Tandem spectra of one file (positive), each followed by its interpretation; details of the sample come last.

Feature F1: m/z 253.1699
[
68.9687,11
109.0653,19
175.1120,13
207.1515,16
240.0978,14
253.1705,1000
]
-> No annotation. Retention 3.1 min.

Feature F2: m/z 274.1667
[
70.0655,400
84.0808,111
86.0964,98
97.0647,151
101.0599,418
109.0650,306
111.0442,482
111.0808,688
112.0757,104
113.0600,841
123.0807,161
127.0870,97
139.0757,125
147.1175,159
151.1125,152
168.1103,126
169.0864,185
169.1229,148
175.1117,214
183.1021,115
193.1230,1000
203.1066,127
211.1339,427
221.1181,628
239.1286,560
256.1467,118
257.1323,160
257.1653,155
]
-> Peaks explained: 221.1181 C13H17O3+, 193.1230 C12H17O2+, 113.0600 C6H9O2+, 111.0808 C7H11O+. The ion is C13H24NO5+. (p = 1.00). Retention 2.8 min.

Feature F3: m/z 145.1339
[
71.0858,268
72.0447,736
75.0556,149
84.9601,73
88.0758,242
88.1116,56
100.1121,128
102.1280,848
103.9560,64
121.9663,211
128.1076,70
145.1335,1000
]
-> Fragment formulas: 102.1280 C6H16N+, 88.0758 C4H10NO+, 72.0447 C3H6NO+, 71.0858 C5H11+. The ion is C7H17N2O+. Likely class: Organic carbonic acids and derivatives. (p = 0.98). Retention 2.9 min.

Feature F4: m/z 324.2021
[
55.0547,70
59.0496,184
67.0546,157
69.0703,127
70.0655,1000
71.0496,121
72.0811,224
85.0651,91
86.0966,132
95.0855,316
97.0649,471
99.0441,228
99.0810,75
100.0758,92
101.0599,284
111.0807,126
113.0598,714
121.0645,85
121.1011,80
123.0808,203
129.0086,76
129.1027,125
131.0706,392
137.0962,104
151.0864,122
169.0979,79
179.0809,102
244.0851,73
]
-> Fragments: 113.0598 C6H9O2+, 97.0649 C6H9O+. The ion is C14H30NO7+. (p = 0.98). Retention 2.8 min.

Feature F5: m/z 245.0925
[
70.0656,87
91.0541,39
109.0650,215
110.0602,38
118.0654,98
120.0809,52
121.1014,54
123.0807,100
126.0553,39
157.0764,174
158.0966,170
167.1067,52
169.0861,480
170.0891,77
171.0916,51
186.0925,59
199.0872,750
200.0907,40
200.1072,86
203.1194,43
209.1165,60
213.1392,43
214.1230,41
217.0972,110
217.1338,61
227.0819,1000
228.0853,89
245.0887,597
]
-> Not annotated. Retention 3.3 min.

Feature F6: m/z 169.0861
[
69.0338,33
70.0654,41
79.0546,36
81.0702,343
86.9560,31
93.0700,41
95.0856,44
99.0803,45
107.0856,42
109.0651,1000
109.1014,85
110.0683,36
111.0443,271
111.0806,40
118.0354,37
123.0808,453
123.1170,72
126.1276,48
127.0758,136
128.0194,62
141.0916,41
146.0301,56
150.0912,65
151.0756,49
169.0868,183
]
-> The ion is C9H13O3+. (p = 1.00) May be an in-source fragment of F5. Retention 3.3 min.

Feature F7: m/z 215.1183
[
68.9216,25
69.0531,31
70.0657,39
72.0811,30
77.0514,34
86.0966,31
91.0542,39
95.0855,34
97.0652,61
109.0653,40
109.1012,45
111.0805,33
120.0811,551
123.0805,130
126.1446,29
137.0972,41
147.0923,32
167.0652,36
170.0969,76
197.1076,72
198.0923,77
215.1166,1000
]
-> No annotation. Retention 2.5 min.

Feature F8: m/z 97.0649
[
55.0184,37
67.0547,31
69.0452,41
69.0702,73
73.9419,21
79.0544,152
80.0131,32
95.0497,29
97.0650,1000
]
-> Fragment formulas: 79.0544 C6H7+, 69.0702 C5H9+. The ion is C6H9O+. (p = 1.00). Retention 3.1 min.

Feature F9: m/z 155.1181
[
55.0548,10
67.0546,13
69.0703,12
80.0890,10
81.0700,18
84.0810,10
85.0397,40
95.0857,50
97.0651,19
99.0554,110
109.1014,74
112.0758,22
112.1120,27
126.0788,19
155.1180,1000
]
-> The ion is C8H15N2O+. (p = 1.00). Retention 3.0 min.

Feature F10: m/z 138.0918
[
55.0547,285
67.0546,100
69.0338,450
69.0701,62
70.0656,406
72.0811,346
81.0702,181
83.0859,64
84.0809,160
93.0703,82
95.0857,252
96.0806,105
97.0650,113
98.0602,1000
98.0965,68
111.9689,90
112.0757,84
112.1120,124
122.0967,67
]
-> The ion is C8H12NO+. (p = 0.97). Retention 2.5 min.

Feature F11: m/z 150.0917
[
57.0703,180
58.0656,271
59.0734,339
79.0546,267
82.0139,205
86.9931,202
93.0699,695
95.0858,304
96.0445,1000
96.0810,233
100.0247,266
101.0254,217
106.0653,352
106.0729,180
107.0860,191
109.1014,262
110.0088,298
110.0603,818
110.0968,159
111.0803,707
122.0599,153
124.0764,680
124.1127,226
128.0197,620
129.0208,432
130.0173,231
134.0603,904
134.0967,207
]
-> Peaks explained: 134.0603 C8H8NO+, 110.0603 C6H8NO+, 96.0445 C5H6NO+. The ion is C9H12NO+. (p = 0.93). Retention 2.7 min.

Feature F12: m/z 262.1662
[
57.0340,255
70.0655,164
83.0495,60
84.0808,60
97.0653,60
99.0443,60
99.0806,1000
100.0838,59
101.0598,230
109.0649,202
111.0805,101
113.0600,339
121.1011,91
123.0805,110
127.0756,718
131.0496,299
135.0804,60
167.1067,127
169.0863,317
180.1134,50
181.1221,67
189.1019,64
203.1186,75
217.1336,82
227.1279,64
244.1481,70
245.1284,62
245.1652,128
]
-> Fragment formulas: 127.0756 C7H11O2+, 113.0600 C6H9O2+, 99.0806 C6H11O+. C12H24NO5+; most likely C12H20O5 as [M+NH4]+. No structure assigned. (p = 0.93). Retention 2.9 min.

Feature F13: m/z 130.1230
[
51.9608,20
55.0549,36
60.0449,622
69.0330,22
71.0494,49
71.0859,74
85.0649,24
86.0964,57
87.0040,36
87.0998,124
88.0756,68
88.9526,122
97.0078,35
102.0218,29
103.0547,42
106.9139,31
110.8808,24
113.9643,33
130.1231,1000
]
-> Main product ions: 88.0756 C4H10NO+, 86.0964 C5H12N+, 71.0859 C5H11+, 71.0494 C4H7O+, 60.0449 C2H6NO+, 55.0549 C4H7+. C7H16NO+; most likely C7H15NO as [M+H]+. No structure assigned. (p = 0.91). Retention 2.8 min.
Structure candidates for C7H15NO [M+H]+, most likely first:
- N-pentylacetamide, CCCCCNC(C)=O 0.07
- N-(3-Methylbutyl)acetamide, CC(=O)NCCC(C)C 0.04
- something else 0.89

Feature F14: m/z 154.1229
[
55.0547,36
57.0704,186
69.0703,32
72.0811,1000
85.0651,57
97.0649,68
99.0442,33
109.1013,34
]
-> Fragment formulas: 97.0649 C6H9O+, 85.0651 C5H9O+, 72.0811 C4H10N+, 57.0704 C4H9+. The ion is C9H16NO+. (p = 0.99). Retention 3.2 min.

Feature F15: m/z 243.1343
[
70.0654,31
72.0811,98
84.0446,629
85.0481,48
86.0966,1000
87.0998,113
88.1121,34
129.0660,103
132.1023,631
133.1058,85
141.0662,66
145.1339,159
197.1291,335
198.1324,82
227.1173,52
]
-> Assigned ions: 132.1023 C6H14NO2+, 86.0966 C5H12N+, 84.0446 C4H6NO+. Level 3: related to the [M+H]+ ion of Pyroglutamylvaline, CC(C)C(NC(=O)C1CCC(=O)N1)C(=O)O, with +CH2 (+14.0157 Da). Ion C11H19N2O4+, neutral C11H18N2O4. The scaffold is a hypothesis. Retention 2.3 min.

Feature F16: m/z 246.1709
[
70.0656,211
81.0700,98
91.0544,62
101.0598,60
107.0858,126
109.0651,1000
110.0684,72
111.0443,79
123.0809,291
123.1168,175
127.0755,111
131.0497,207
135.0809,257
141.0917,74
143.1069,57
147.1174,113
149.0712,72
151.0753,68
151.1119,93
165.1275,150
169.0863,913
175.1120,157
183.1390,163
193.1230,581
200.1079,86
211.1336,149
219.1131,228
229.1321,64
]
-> Main product ions: 193.1230 C12H17O2+, 169.0863 C9H13O3+, 123.0809 C8H11O+, 109.0651 C7H9O+. The ion is C12H24NO4+. (p = 1.00). Retention 3.1 min.

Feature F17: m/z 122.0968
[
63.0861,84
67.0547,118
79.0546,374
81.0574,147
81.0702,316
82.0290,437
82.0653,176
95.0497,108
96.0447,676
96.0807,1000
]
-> Peaks explained: 96.0807 C6H10N+, 82.0653 C5H8N+, 81.0702 C6H9+, 79.0546 C6H7+. The ion is C8H12N+. (p = 0.95). Retention 2.3 min.

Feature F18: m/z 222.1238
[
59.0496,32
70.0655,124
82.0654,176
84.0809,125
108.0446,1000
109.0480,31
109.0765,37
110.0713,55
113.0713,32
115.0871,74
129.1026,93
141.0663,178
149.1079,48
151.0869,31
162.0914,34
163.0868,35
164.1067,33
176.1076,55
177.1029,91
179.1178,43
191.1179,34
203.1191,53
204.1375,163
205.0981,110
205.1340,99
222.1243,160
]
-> Peaks explained: 141.0663 C6H9N2O2+, 108.0446 C6H6NO+. The ion is C11H16N3O2+. (p = 0.98). Retention 2.4 min.

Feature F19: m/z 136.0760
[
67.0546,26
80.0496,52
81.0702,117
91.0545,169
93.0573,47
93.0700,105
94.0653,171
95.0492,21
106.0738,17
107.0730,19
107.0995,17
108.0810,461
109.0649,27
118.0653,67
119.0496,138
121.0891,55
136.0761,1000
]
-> Fragments: 119.0496 C8H7O+, 108.0810 C7H10N+, 94.0653 C6H8N+, 93.0700 C7H9+, 91.0545 C7H7+, 81.0702 C6H9+. The ion is C8H10NO+. (p = 1.00). Retention 2.9 min.

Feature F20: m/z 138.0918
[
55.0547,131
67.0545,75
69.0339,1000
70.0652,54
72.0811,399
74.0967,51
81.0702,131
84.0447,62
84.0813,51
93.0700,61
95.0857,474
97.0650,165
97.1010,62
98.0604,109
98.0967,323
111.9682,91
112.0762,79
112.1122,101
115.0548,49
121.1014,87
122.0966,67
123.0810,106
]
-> Peaks explained: 97.0650 C6H9O+, 95.0857 C7H11+, 81.0702 C6H9+, 72.0811 C4H10N+, 69.0339 C4H5O+, 55.0547 C4H7+. The ion is C8H12NO+. (p = 0.96). Retention 3.1 min.

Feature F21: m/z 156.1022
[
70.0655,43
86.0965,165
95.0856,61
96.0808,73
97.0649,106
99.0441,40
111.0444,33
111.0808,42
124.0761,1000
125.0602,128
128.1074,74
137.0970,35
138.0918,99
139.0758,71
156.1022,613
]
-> Assigned ions: 124.0761 C7H10NO+, 86.0965 C5H12N+. The ion is C8H14NO2+. (p = 1.00). Retention 2.4 min.

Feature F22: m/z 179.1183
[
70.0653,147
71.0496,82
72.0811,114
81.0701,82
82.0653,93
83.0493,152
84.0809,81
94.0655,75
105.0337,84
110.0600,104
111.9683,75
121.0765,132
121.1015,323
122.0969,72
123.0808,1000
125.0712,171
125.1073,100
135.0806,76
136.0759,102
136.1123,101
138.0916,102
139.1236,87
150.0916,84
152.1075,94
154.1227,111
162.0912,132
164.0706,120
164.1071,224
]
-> Fragments: 123.0808 C8H11O+, 121.1015 C9H13+. The ion is C10H15N2O+. (p = 0.93). Retention 2.7 min.

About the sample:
Species: Homo sapiens
MS platform: Q Exactive
Study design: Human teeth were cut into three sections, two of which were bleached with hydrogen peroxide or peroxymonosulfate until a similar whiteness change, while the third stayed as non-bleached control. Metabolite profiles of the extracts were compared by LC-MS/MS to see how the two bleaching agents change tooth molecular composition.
Material: tooth crown (enamel and dentin)
Treatment: hydrogen peroxide bleaching
Method: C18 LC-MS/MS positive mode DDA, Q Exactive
Title: phase 3 300 human teeth samples
MassIVE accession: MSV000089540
